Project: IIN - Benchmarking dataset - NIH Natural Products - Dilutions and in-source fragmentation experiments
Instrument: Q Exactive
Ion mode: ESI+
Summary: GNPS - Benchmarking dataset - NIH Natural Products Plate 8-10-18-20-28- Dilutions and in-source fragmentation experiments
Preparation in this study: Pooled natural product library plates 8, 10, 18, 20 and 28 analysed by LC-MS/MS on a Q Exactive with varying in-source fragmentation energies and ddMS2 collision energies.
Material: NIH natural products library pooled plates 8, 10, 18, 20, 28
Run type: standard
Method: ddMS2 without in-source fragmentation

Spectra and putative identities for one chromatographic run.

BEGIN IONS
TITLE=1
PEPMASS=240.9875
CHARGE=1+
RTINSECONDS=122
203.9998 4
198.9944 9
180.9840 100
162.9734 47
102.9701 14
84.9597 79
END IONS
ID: Not annotated.

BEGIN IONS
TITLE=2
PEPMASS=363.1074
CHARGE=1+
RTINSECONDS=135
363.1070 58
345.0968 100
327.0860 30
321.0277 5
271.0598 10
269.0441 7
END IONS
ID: Neutral formula C18H18O8 ([M+H]+); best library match Secosterigmatocystin, SMILES COc1cc(O)c(C(CO)C(O)CO)c2oc3cccc(O)c3c(=O)c12.
Peak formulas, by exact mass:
  269.0441 = C15H9O5+ (loss of C3H10O3)
  271.0598 = C15H11O5+ (loss of C3H8O3)
  327.0860 = C18H15O6+ (loss of 2 H2O)
  345.0968 = C18H17O7+ (loss of H2O)
  363.1070 = C18H19O8+ (precursor)

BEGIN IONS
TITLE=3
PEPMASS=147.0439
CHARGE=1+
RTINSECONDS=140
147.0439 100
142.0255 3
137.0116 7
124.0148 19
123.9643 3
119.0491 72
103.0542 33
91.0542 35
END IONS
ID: The ion is C9H7O2+.
Peak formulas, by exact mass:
  91.0542 = C7H7+ (loss of C2O2)
  103.0542 = C8H7+ (loss of CO2)
  119.0491 = C8H7O+ (loss of CO)
  147.0439 = C9H7O2+ (precursor)

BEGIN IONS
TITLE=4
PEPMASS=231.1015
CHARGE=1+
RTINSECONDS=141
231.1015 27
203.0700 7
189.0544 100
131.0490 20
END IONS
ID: The ion is C14H15O3+.
Peak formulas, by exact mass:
  131.0490 = C9H7O+
  189.0544 = C11H9O3+ (loss of C3H6)
  203.0700 = C12H11O3+ (loss of C2H4)
  231.1015 = C14H15O3+ (precursor)

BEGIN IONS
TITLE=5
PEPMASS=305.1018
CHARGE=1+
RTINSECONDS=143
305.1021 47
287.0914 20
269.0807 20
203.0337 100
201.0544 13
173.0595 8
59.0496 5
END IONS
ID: Ion C16H17O6+, likely [M+H]+ of C16H16O6; structure open. Likely class: Coumarins and derivatives.
Peak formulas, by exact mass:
  59.0496 = C3H7O+
  173.0595 = C11H9O2+
  201.0544 = C12H9O3+
  203.0337 = C11H7O4+
  269.0807 = C16H13O4+ (loss of 2 H2O)
  287.0914 = C16H15O5+ (loss of H2O)
  305.1021 = C16H17O6+ (precursor)
Candidates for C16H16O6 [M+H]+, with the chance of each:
  Oxypeucedanin, CC(C)(O)C(O)COc1c2ccoc2cc2oc(=O)ccc12: 16%
  Heraclenol, CC(C)(O)C(O)COc1c2occc2cc2ccc(=O)oc12: 4%
  other: 80%

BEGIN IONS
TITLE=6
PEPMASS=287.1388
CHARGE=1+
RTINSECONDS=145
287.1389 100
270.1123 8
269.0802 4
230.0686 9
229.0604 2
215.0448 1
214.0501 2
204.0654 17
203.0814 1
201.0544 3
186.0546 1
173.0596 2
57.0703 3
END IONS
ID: The ion is C16H19N2O3+.
Peak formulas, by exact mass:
  57.0703 = C4H9+
  173.0596 = C11H9O2+
  186.0546 = C11H8NO2+
  201.0544 = C12H9O3+ (loss of C4H10N2)
  203.0814 = C11H11N2O2+ (loss of C5H8O)
  204.0654 = C11H10NO3+ (loss of C5H9N)
  214.0501 = C12H8NO3+ (loss of C4H11N)
  215.0448 = C11H7N2O3+ (loss of C5H12)
  229.0604 = C12H9N2O3+ (loss of C4H10)
  230.0686 = C12H10N2O3+•
  270.1123 = C16H16NO3+ (loss of NH3)
  287.1389 = C16H19N2O3+ (precursor)

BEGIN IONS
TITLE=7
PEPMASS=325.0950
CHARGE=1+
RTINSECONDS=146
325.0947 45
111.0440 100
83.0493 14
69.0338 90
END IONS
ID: The ion is C16H18KN2O3+. This ion alone may not settle the call.
Peak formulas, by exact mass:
  69.0338 = C4H5O+
  83.0493 = C5H7O+
  111.0440 = C6H7O2+
  325.0947 = C16H18KN2O3+ (precursor)

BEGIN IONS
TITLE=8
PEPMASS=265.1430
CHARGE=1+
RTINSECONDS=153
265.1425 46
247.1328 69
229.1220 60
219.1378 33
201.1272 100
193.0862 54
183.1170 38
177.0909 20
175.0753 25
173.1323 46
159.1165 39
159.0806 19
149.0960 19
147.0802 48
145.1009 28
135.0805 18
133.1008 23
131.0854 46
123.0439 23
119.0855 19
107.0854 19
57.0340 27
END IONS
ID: The ion is C15H21O4+. Likely class: Prenol lipids.
Peak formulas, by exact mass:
  57.0340 = C3H5O+
  107.0854 = C8H11+
  119.0855 = C9H11+
  123.0439 = C7H7O2+
  131.0854 = C10H11+
  133.1008 = C10H13+
  135.0805 = C9H11O+
  145.1009 = C11H13+
  147.0802 = C10H11O+
  149.0960 = C10H13O+
  159.0806 = C11H11O+
  159.1165 = C12H15+
  173.1323 = C13H17+ (loss of C2H4O4)
  175.0753 = C11H11O2+ (loss of C4H10O2)
  177.0909 = C11H13O2+ (loss of C4H8O2)
  183.1170 = C14H15+ (loss of CH6O4)
  193.0862 = C11H13O3+ (loss of C4H8O)
  201.1272 = C14H17O+ (loss of CH2O2 + H2O)
  219.1378 = C14H19O2+ (loss of CH2O2)
  229.1220 = C15H17O2+ (loss of 2 H2O)
  247.1328 = C15H19O3+ (loss of H2O)
  265.1425 = C15H21O4+ (precursor)

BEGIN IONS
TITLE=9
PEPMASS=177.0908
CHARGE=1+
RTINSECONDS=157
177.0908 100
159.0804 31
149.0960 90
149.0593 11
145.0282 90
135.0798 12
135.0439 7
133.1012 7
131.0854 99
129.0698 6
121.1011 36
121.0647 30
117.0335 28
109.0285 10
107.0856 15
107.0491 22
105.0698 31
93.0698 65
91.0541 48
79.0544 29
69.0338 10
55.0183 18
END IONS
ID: The ion is C11H13O2+.
Peak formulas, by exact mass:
  55.0183 = C3H3O+
  69.0338 = C4H5O+
  79.0544 = C6H7+ (loss of C5H6O2)
  91.0541 = C7H7+ (loss of C4H6O2)
  93.0698 = C7H9+ (loss of C4H4O2)
  105.0698 = C8H9+ (loss of C3H4O2)
  107.0491 = C7H7O+ (loss of C4H6O)
  107.0856 = C8H11+ (loss of C3H2O2)
  109.0285 = C6H5O2+ (loss of C5H8)
  117.0335 = C8H5O+ (loss of C3H8O)
  121.0647 = C8H9O+ (loss of C3H4O)
  121.1011 = C9H13+ (loss of C2O2)
  129.0698 = C10H9+ (loss of CH4O2)
  131.0854 = C10H11+ (loss of CH2O2)
  133.1012 = C10H13+ (loss of CO2)
  135.0439 = C8H7O2+ (loss of C3H6)
  135.0798 = C9H11O+ (loss of C2H2O)
  149.0593 = C9H9O2+ (loss of C2H4)
  149.0960 = C10H13O+ (loss of CO)
  159.0804 = C11H11O+ (loss of H2O)
  177.0908 = C11H13O2+ (precursor)

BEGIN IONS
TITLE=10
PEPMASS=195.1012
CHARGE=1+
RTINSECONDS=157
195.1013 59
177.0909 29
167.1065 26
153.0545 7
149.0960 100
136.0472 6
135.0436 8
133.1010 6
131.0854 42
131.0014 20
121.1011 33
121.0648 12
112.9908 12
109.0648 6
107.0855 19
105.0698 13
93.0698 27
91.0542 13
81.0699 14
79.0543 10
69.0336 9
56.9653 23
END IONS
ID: The ion is C11H15O3+.
Peak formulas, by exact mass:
  69.0336 = C4H5O+
  79.0543 = C6H7+
  81.0699 = C6H9+
  91.0542 = C7H7+
  93.0698 = C7H9+
  105.0698 = C8H9+ (loss of C3H6O3)
  107.0855 = C8H11+ (loss of C3H4O3)
  109.0648 = C7H9O+ (loss of C4H6O2)
  121.0648 = C8H9O+ (loss of C3H6O2)
  121.1011 = C9H13+ (loss of C2H2O3)
  131.0854 = C10H11+ (loss of CH2O2 + H2O)
  133.1010 = C10H13+ (loss of CH2O3)
  135.0436 = C8H7O2+ (loss of C3H8O)
  149.0960 = C10H13O+ (loss of CH2O2)
  153.0545 = C8H9O3+ (loss of C3H6)
  167.1065 = C10H15O2+ (loss of CO)
  177.0909 = C11H13O2+ (loss of H2O)
  195.1013 = C11H15O3+ (precursor)

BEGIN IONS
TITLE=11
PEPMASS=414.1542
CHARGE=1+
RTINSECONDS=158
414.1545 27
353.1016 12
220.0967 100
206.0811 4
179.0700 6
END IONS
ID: Level 2: Noscapine | C22H23NO7 | [M+H]+ | COc1ccc2c(c1OC)C(=O)OC2C1c2c(cc3c(c2OC)OCO3)CCN1C.
Peak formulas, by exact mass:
  179.0700 = C10H11O3+
  206.0811 = C11H12NO3+
  220.0967 = C12H14NO3+ from *C1c2c(cc3c(c2OC)OCO3)CCN1C
  353.1016 = C20H17O6+ (loss of C2H7NO)
  414.1545 = C22H24NO7+ (precursor)

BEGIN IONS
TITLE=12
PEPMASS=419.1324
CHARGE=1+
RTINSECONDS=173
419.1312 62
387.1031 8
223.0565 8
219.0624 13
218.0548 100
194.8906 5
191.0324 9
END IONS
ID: No confident match or formula.

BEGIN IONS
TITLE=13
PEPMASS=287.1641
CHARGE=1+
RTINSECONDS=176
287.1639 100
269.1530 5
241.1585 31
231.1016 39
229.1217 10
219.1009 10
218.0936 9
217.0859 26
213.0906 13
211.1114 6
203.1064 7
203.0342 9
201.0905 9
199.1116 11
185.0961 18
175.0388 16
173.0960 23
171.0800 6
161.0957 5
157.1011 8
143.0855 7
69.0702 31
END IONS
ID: The ion is C18H23O3+.
Peak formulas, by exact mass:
  69.0702 = C5H9+
  143.0855 = C11H11+
  157.1011 = C12H13+
  161.0957 = C11H13O+
  171.0800 = C12H11O+
  173.0960 = C12H13O+
  175.0388 = C10H7O3+
  185.0961 = C13H13O+
  199.1116 = C14H15O+ (loss of C4H8O2)
  201.0905 = C13H13O2+ (loss of C5H10O)
  203.1064 = C13H15O2+ (loss of C5H8O)
  211.1114 = C15H15O+ (loss of C3H8O2)
  213.0906 = C14H13O2+ (loss of C4H10O)
  217.0859 = C13H13O3+ (loss of C5H10)
  218.0936 = C13H14O3+•
  219.1009 = C13H15O3+ (loss of C5H8)
  229.1217 = C15H17O2+ (loss of C3H6O)
  231.1016 = C14H15O3+ (loss of C4H8)
  241.1585 = C17H21O+ (loss of CH2O2)
  269.1530 = C18H21O2+ (loss of H2O)
  287.1639 = C18H23O3+ (precursor)

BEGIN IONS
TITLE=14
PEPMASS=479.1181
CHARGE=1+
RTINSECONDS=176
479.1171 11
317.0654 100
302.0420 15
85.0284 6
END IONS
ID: The ion is C22H23O12+. Likely class: Flavonoids.
Peak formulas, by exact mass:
  85.0284 = C4H5O2+
  302.0420 = C15H10O7+•
  317.0654 = C16H13O7+
  479.1171 = C22H23O12+ (precursor)

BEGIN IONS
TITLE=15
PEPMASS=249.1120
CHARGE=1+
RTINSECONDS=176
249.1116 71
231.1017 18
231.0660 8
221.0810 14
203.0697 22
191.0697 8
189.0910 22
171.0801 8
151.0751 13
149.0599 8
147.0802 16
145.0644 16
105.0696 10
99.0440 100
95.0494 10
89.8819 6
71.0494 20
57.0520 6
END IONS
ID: The ion is C14H17O4+.
Peak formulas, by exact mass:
  71.0494 = C4H7O+
  95.0494 = C6H7O+
  99.0440 = C5H7O2+
  105.0696 = C8H9+
  145.0644 = C10H9O+
  147.0802 = C10H11O+
  149.0599 = C9H9O2+
  151.0751 = C9H11O2+ (loss of C5H6O2)
  171.0801 = C12H11O+ (loss of C2H6O3)
  189.0910 = C12H13O2+ (loss of C2H4O2)
  191.0697 = C11H11O3+ (loss of C3H6O)
  203.0697 = C12H11O3+ (loss of C2H6O)
  221.0810 = C12H13O4+ (loss of C2H4)
  231.1017 = C14H15O3+ (loss of H2O)
  249.1116 = C14H17O4+ (precursor)

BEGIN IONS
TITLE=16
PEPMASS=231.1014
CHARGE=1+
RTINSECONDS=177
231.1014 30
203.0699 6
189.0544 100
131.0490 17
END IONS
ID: The ion is C14H15O3+.
Peak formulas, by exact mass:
  131.0490 = C9H7O+
  189.0544 = C11H9O3+ (loss of C3H6)
  203.0699 = C12H11O3+ (loss of C2H4)
  231.1014 = C14H15O3+ (precursor)

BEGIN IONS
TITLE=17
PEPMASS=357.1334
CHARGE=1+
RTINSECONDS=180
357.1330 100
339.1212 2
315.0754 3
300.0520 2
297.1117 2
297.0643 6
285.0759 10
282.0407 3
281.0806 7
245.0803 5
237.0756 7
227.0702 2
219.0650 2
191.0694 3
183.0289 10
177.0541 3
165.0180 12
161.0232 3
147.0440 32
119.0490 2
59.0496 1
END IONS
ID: [M+H]+ of C20H20O6; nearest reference C1(c2ccc(O)cc2)CC(=O)c2cc3c(cc2O1)OC(C(C)(C)O)C3O, or a close isomer.
Peak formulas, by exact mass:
  119.0490 = C8H7O+
  147.0440 = C9H7O2+
  161.0232 = C9H5O3+
  165.0180 = C8H5O4+
  177.0541 = C10H9O3+
  183.0289 = C8H7O5+
  191.0694 = C11H11O3+
  219.0650 = C12H11O4+
  237.0756 = C12H13O5+
  245.0803 = C14H13O4+
  281.0806 = C17H13O4+ (loss of C3H8O2)
  285.0759 = C16H13O5+ (loss of C4H8O)
  297.1117 = C18H17O4+ (loss of C2H4O2)
  357.1330 = C20H21O6+ (precursor)

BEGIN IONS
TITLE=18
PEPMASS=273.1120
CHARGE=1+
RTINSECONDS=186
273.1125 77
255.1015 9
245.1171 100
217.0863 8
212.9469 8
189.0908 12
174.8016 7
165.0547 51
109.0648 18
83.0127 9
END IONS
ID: The ion is C16H17O4+.
Peak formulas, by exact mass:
  83.0127 = C4H3O2+
  109.0648 = C7H9O+
  165.0547 = C9H9O3+
  189.0908 = C12H13O2+ (loss of C4H4O2)
  217.0863 = C13H13O3+ (loss of C3H4O)
  245.1171 = C15H17O3+ (loss of CO)
  255.1015 = C16H15O3+ (loss of H2O)
  273.1125 = C16H17O4+ (precursor)

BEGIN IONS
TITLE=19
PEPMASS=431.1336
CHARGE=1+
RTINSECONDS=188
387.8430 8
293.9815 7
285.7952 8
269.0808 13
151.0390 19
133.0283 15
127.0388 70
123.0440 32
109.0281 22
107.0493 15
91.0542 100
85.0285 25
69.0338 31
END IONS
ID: The ion is C22H23O9+.
Peak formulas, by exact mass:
  69.0338 = C4H5O+
  85.0285 = C4H5O2+
  91.0542 = C7H7+
  107.0493 = C7H7O+
  109.0281 = C6H5O2+
  123.0440 = C7H7O2+
  127.0388 = C6H7O3+
  133.0283 = C8H5O2+
  151.0390 = C8H7O3+
  269.0808 = C16H13O4+

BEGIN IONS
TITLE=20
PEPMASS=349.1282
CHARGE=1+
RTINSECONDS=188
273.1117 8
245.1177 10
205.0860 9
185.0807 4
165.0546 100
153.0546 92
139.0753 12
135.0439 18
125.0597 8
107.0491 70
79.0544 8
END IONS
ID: The ion is C18H21O7+.
Peak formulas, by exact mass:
  79.0544 = C6H7+
  107.0491 = C7H7O+
  125.0597 = C7H9O2+
  135.0439 = C8H7O2+
  139.0753 = C8H11O2+
  153.0546 = C8H9O3+
  165.0546 = C9H9O3+
  185.0807 = C9H13O4+
  205.0860 = C12H13O3+
  245.1177 = C15H17O3+
  273.1117 = C16H17O4+ (loss of C2H4O3)
